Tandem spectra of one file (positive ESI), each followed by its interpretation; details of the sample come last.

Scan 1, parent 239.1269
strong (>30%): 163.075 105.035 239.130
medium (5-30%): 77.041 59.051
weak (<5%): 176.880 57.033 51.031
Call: Ion C13H19O4+, likely [M+H]+ of C13H18O4; structure open. Confidence 0.96. tR 0.5 min.
Assigned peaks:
  105.035 = C7H5O+
  163.075 = C10H11O2+ loss of C3H8O2
  239.130 = C13H19O4+ (precursor)
Possible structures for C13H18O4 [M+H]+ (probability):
  0.30 1-(2-hydroxypropoxy)propan-2-yl benzoate, CC(O)COCC(C)OC(=O)c1ccccc1
  0.12 3-(3-hydroxypropoxy)propyl benzoate, O=C(OCCCOCCCO)c1ccccc1
  0.06 2-(2-hydroxypropoxy)propyl benzoate, CC(O)COC(C)COC(=O)c1ccccc1
  0.06 1-(1-hydroxypropan-2-yloxy)propan-2-yl benzoate, CC(CO)OCC(C)OC(=O)c1ccccc1
  0.03 2-(1-hydroxypropan-2-yloxy)propyl benzoate, CC(CO)OC(C)COC(=O)c1ccccc1
  0.43 not listed

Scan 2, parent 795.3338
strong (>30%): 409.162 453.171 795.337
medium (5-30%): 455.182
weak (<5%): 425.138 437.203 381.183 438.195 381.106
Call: Composition C44H52NaO12+; not identified further. Confidence 0.96. tR 0.5 min.
Assigned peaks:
  455.182 = C27H28NaO5+
  795.337 = C44H52NaO12+ (precursor)

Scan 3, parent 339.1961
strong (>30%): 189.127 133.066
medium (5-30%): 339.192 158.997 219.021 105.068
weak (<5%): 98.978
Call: Composition C22H27O3+; not identified further. Confidence 0.99. tR 1.5 min.
Assigned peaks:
  133.066 = C9H9O+
  189.127 = C13H17O+

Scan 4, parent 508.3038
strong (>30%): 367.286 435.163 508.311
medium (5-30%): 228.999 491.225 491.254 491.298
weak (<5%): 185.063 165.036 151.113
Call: Composition C24H47NO8P+; not identified further. Confidence 0.97. tR 1.8 min.
Assigned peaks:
  367.286 = C22H39O4+

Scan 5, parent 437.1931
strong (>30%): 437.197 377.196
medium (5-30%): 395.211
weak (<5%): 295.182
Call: Composition C24H30NaO6+; not identified further. Confidence 0.94. tR 2.2 min.

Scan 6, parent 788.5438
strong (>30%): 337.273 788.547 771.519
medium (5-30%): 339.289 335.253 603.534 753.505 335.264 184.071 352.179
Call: Ion C42H79NO10P+, likely [M+NH4]+ of C42H75O10P; structure open. Confidence 0.96. tR 4.9 min.
Assigned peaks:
  337.273 = C21H37O3+
  339.289 = C21H39O3+
  352.179 = C18H26NO6+
  603.534 = C39H71O4+
  753.505 = C42H74O9P+ loss of H2O + NH3
  771.519 = C42H76O10P+ loss of NH3
  788.547 = C42H79NO10P+ (precursor)

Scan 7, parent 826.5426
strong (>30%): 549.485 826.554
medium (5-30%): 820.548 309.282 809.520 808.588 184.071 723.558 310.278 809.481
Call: PI 32:1, C41H77O13P, [M+NH4]+; phosphatidylinositol by its class-specific fragments. tR 5.2 min.
Assigned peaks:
  723.558 = C39H80O9P+
  809.520 = C41H78O13P+ loss of NH3
  826.554 = C41H81NO13P+ (precursor)

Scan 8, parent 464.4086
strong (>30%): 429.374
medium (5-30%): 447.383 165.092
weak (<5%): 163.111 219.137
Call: Composition C29H54NO3+; not identified further. Likely class: Prenol lipids. Confidence 0.99. tR 5.4 min.
Assigned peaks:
  165.092 = C10H13O2+
  429.374 = C29H49O2+ loss of H2O + NH3
  447.383 = C29H51O3+ loss of NH3

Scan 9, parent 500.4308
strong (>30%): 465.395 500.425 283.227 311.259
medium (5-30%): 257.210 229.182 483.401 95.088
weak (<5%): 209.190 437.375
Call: Formula only (level 4): ion C29H58NO5+; adduct uncertain. tR 5.5 min.
Assigned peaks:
  209.190 = C14H25O+
  229.182 = C16H23N+•
  283.227 = C17H31O3+
  311.259 = C19H35O3+
  465.395 = C29H53O4+ loss of H2O + NH3

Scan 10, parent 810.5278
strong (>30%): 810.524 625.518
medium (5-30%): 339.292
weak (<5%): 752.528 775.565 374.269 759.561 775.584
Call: [M+H]+ of PS 38:5, C44H76NO10P (rule-based lipid annotation). Only the total of carbons and double bonds is known. tR 5.6 min.
Assigned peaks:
  339.292 = C21H39O3+
  810.524 = C44H77NO10P+ (precursor)

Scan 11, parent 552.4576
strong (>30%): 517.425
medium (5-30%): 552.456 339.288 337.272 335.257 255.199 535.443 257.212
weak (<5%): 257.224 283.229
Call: Ion C33H62NO5+, likely [M+NH4]+ of C33H58O5; structure open. Likely class: Glycerolipids. Confidence 0.98. tR 6.0 min.
Assigned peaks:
  255.199 = C18H25N+•
  257.212 = C15H29O3+
  283.229 = C17H31O3+
  335.257 = C21H35O3+
  339.288 = C21H39O3+
  517.425 = C33H57O4+ loss of H2O + NH3

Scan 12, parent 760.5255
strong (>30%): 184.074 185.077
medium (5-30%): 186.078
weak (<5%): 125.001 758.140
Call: Lipid: PC O-36:8 (C44H74NO7P, [M+H]+). tR 6.1 min.
Assigned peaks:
  184.074 = C5H15NO4P+

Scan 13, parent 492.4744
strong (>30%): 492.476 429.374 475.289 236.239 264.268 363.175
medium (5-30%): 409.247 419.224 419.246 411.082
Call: Level 4: C32H62NO2+. tR 6.2 min.
Assigned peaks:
  236.239 = C16H30N+
  264.268 = C18H34N+
  492.476 = C32H62NO2+ (precursor)

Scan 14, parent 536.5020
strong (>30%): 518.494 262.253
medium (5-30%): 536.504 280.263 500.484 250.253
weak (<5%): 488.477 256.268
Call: Composition C34H66NO3+; not identified further. Likely class: Sphingolipids. Confidence 1.00. tR 6.3 min.
Assigned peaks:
  250.253 = C17H32N+
  262.253 = C18H32N+
  280.263 = C18H34NO+
  500.484 = C34H62NO+ loss of 2 H2O
  518.494 = C34H64NO2+ loss of H2O
  536.504 = C34H66NO3+ (precursor)

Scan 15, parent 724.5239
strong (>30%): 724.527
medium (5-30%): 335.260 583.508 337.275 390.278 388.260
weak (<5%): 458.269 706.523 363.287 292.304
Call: Ion C41H75NO7P+, likely [M+H]+ of C41H74NO7P; structure open. Confidence 0.99. tR 6.3 min.
Assigned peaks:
  335.260 = C21H35O3+
  337.275 = C21H37O3+
  388.260 = C20H39NO4P+
  458.269 = C23H41NO6P+
  583.508 = C39H67O3+
  706.523 = C41H73NO6P+ loss of H2O
  724.527 = C41H75NO7P+ (precursor)

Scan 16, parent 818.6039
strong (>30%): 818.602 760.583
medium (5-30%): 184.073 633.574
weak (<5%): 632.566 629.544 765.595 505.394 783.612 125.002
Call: ether phosphatidylcholine; PC O-40:7; C48H84NO7P; [M+H]+. Only the total of carbons and double bonds is known. tR 6.5 min.
Assigned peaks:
  184.073 = C5H15NO4P+
  632.566 = C40H74NO4+
  760.583 = C46H81O6P+•
  818.602 = C48H85NO7P+ (precursor)

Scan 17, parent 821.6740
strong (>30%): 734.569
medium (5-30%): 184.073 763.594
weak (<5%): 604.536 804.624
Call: Composition C45H94N2O8P+; not identified further. Confidence 0.97. tR 6.5 min.
Assigned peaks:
  184.073 = C5H15NO4P+
  734.569 = C40H81NO8P+ loss of C5H13N
  763.594 = C41H84N2O8P+ loss of C4H10

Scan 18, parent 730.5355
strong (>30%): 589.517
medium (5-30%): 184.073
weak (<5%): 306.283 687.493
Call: Composition C40H77NO8P+; not identified further. Likely class: Glycerophospholipids. Confidence 0.99. tR 6.6 min.
Assigned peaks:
  184.073 = C5H15NO4P+
  589.517 = C38H69O4+

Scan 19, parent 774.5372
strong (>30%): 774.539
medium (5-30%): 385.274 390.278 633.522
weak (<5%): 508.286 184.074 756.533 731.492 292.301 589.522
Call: Level 4: C45H77NO7P+. tR 6.7 min.
Assigned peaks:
  184.074 = C5H15NO4P+
  508.286 = C27H43NO6P+
  756.533 = C45H75NO6P+ loss of H2O
  774.539 = C45H77NO7P+ (precursor)

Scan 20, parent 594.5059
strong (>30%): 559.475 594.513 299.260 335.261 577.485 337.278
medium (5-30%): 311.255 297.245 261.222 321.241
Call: DG 15:0_18:3, C36H64O5, [M+NH4]+; diacylglycerol by its class-specific fragments. tR 6.9 min.
Assigned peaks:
  261.222 = C18H29O+
  299.260 = C18H35O3+
  335.261 = C21H35O3+
  559.475 = C36H63O4+ loss of H2O + NH3
  577.485 = C36H65O5+ loss of NH3
  594.513 = C36H68NO5+ (precursor)

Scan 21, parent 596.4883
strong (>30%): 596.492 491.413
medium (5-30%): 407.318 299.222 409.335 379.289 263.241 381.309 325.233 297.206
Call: Composition C35H66NO6+; not identified further. Confidence 0.96. tR 6.9 min.
Assigned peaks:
  297.206 = C17H29O4+
  299.222 = C17H31O4+
  407.318 = C25H43O4+
  596.492 = C35H66NO6+ (precursor)

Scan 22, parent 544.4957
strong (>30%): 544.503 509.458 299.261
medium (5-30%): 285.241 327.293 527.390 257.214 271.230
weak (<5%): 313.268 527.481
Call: Precursor ion composition C32H66NO5+; no structure assigned. tR 6.9 min.
Assigned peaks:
  285.241 = C17H33O3+
  299.261 = C21H33N+•
  509.458 = C32H61O4+ loss of H2O + NH3

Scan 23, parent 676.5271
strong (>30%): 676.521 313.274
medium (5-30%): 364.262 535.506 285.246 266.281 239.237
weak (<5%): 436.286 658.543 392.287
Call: Tentative: PE O-32:1 (C37H74NO7P, [M+H]+). Sum composition; the individual chains are not resolved. tR 7.0 min.
Assigned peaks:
  239.237 = C16H31O+
  313.274 = C19H37O3+
  676.521 = C37H75NO7P+ (precursor)

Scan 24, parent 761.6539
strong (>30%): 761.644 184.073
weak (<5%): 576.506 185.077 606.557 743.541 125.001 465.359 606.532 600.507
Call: [M+H]+ of SM 38:0;O2, C43H89N2O6P (rule-based lipid annotation). tR 7.3 min.
Assigned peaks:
  125.001 = C2H6O4P+
  184.073 = C5H15NO4P+
  606.557 = C35H77NO4P+

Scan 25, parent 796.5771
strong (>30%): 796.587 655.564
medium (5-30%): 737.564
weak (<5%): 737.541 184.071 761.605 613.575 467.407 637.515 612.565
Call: Composition C45H83NO8P+; not identified further. Confidence 1.00. tR 7.3 min.
Assigned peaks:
  655.564 = C43H75O4+
  796.587 = C45H83NO8P+ (precursor)

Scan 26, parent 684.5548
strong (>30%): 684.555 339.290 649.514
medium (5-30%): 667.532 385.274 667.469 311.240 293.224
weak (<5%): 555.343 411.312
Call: Ion C43H74NO5+, likely [M+NH4]+ of C43H70O5; structure open. Confidence 0.96. tR 7.5 min.
Assigned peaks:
  311.240 = C22H31O+
  339.290 = C21H39O3+
  385.274 = C25H37O3+
  411.312 = C24H43O5+
  667.532 = C43H71O5+ loss of NH3
  684.555 = C43H74NO5+ (precursor)

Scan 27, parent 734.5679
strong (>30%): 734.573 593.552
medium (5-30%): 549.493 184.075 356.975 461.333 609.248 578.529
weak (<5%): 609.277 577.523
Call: Composition C40H81NO8P+; not identified further. Likely class: Glycerophospholipids. Confidence 0.91. tR 7.5 min.
Assigned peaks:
  184.075 = C12H10NO+
  577.523 = C37H69O4+
  578.529 = C33H73NO4P+
  593.552 = C38H73O4+
  734.573 = C40H81NO8P+ (precursor)

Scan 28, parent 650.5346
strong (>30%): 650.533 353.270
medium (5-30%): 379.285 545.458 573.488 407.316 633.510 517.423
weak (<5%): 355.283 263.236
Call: Ion C39H72NO6+, likely [M+NH4]+ of C39H68O6; structure open. Likely class: Glycerolipids. Confidence 0.94. tR 7.6 min.
Assigned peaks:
  263.236 = C18H31O+
  353.270 = C21H37O4+
  379.285 = C23H39O4+
  407.316 = C25H43O4+
  545.458 = C35H61O4+
  573.488 = C37H65O4+ loss of C2H7NO2
  633.510 = C39H69O6+ loss of NH3
  650.533 = C39H72NO6+ (precursor)

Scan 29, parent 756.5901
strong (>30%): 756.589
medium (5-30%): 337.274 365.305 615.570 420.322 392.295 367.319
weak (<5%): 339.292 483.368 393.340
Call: Ion C43H83NO7P+, likely [M+H]+ of C43H82NO7P; structure open. Confidence 0.97. tR 7.7 min.
Assigned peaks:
  337.274 = C21H37O3+
  365.305 = C23H41O3+
  420.322 = C26H44O4+•
  615.570 = C41H75O3+
  756.589 = C43H83NO7P+ (precursor)

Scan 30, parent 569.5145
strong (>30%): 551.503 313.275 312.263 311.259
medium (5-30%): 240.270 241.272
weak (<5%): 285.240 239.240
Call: Ion C35H69O5+, likely [M+H]+ of C35H68O5; structure open. Confidence 1.00. tR 7.8 min.
Assigned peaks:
  311.259 = C19H35O3+
  313.275 = C19H37O3+
  551.503 = C35H67O4+ loss of H2O

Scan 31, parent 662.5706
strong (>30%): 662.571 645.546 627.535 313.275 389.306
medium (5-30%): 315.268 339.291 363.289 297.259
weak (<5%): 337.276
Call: Lipid: DG 16:0_22:4 (C41H72O5, [M+NH4]+). Double-bond positions are not determined. tR 7.8 min.
Assigned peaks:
  297.259 = C22H33+
  313.275 = C19H37O3+
  315.268 = C22H35O+
  337.276 = C21H37O3+
  339.291 = C21H39O3+
  363.289 = C23H39O3+
  389.306 = C25H41O3+
  627.535 = C41H71O4+ loss of H2O + NH3
  645.546 = C41H73O5+ loss of NH3
  662.571 = C41H76NO5+ (precursor)

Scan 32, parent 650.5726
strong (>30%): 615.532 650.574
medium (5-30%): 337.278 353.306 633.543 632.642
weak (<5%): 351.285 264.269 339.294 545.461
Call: Composition C40H76NO5+; not identified further. Confidence 1.00. tR 7.9 min.
Assigned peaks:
  264.269 = C18H34N+
  337.278 = C24H35N+•
  353.306 = C22H41O3+
  615.532 = C40H71O4+ loss of H2O + NH3
  633.543 = C40H73O5+ loss of NH3
  650.574 = C40H76NO5+ (precursor)

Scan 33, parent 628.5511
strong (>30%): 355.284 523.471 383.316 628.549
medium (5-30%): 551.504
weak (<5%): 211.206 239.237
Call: Ion C37H74NO6+, likely [M+NH4]+ of C37H70O6; structure open. Confidence 1.00. tR 8.2 min.
Assigned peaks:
  355.284 = C21H39O4+
  383.316 = C23H43O4+
  523.471 = C33H63O4+
  551.504 = C35H67O4+ loss of C2H7NO2
  628.549 = C37H74NO6+ (precursor)

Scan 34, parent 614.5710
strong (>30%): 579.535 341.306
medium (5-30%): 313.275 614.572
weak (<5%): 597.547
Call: Ion formula probably C37H76NO5+. tR 8.3 min.
Assigned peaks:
  313.275 = C19H37O3+
  341.306 = C21H41O3+
  579.535 = C37H71O4+ loss of H2O + NH3
  597.547 = C37H73O5+ loss of NH3
  614.572 = C37H76NO5+ (precursor)

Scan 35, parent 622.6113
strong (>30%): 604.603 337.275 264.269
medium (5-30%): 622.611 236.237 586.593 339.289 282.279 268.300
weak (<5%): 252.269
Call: Lipid: Cer 40:1;O2 (C40H79NO3, [M+H]+). tR 8.4 min.
Assigned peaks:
  236.237 = C16H30N+
  252.269 = C17H34N+
  264.269 = C18H34N+
  268.300 = C18H38N+
  282.279 = C18H36NO+
  337.275 = C21H37O3+
  339.289 = C21H39O3+
  586.593 = C40H76NO+ loss of 2 H2O
  604.603 = C40H78NO2+ loss of H2O
  622.611 = C40H80NO3+ (precursor)

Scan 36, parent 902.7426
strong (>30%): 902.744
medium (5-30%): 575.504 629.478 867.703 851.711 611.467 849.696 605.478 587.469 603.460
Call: Composition C55H100NO8+; not identified further. Likely class: Glycerolipids. Confidence 0.99. tR 8.7 min.
Assigned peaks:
  575.504 = C37H67O4+
  587.469 = C37H63O5+
  603.460 = C37H63O6+
  605.478 = C37H65O6+
  629.478 = C39H65O6+
  849.696 = C55H93O6+ loss of 2 H2O + NH3
  902.744 = C55H100NO8+ (precursor)

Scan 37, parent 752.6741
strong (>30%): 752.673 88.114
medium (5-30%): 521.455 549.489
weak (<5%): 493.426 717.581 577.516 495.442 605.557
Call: Level 4: C46H90NO6+. tR 8.7 min.
Assigned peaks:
  493.426 = C31H57O4+
  521.455 = C33H61O4+
  549.489 = C35H65O4+
  752.673 = C46H90NO6+ (precursor)

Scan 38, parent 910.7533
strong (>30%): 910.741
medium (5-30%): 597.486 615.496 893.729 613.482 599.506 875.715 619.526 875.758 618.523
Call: Composition C57H100NO7+; not identified further. Confidence 0.98. tR 8.8 min.
Assigned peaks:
  597.486 = C39H65O4+
  599.506 = C39H67O4+
  613.482 = C39H65O5+
  615.496 = C39H67O5+
  875.715 = C57H95O6+ loss of H2O + NH3
  893.729 = C57H97O7+ loss of NH3
  910.741 = C57H100NO7+ (precursor)

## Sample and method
Method: positive ion mode
Run type: pooled QC
Dataset: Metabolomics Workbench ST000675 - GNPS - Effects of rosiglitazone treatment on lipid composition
